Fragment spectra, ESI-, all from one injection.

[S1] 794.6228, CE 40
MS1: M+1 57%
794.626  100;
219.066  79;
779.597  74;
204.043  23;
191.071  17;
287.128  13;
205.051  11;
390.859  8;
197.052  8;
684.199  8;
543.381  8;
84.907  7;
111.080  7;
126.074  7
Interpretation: Unknown. Retention 15.0 min.

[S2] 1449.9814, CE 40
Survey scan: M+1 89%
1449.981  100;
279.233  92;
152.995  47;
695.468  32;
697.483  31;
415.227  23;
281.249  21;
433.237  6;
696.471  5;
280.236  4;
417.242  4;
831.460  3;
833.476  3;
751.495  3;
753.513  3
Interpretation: Not annotated. Retention 15.7 min.

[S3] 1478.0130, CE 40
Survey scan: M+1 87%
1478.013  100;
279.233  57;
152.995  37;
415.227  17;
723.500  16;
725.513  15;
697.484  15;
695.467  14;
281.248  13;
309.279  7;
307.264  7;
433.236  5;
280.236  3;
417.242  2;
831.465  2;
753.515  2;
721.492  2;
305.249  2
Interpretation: No annotation. Retention 16.0 min.

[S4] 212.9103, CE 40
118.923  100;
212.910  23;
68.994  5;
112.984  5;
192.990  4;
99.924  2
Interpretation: Not annotated. Retention 16.5 min.

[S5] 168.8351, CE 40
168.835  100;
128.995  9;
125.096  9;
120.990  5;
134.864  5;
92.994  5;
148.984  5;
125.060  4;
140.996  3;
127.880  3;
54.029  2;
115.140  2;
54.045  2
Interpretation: Not annotated. Retention 16.5 min.

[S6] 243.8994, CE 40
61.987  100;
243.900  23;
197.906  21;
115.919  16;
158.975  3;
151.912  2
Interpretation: Unassigned. Retention 17.2 min.

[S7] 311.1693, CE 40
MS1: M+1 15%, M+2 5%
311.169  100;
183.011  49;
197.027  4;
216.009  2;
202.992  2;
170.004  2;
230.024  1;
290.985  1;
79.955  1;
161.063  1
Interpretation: Ion C17H27O3S-, likely [M-H]- of C17H28O3S; structure open. Likely class: Benzene and substituted derivatives. (p = 0.97). Retention 17.2 min.
Candidates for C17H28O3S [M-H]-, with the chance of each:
  4-undecan-3-ylbenzenesulfonic acid, CCCCCCCCC(CC)c1ccc(S(=O)(=O)O)cc1: 0.13
  4-undecan-6-ylbenzenesulfonic acid, CCCCCC(CCCCC)c1ccc(S(=O)(=O)O)cc1: 0.11
  C11-LAS, CCCCCCC(CCCC)c1ccc(S(=O)(=O)O)cc1: 0.07
  4-undecan-2-ylbenzenesulfonic acid, CCCCCCCCCC(C)c1ccc(S(=O)(=O)O)cc1: 0.07
  something else: 0.62
Annotated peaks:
  311.169: C17H27O3S- (precursor)
  197.027: C9H9O3S- loss of C8H18
  183.011: C8H7O3S- loss of C9H20

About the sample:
Sample origin: Mus musculus
Instrument: Thermo Q Exactive Plus Orbitrap
Method: negative ion mode, reversed phase C18
Genotype: Fgf21 floxed control (wild type)
Material: heart
Time: 2 weeks post-surgery
Treatment: sham surgery (control)
Sample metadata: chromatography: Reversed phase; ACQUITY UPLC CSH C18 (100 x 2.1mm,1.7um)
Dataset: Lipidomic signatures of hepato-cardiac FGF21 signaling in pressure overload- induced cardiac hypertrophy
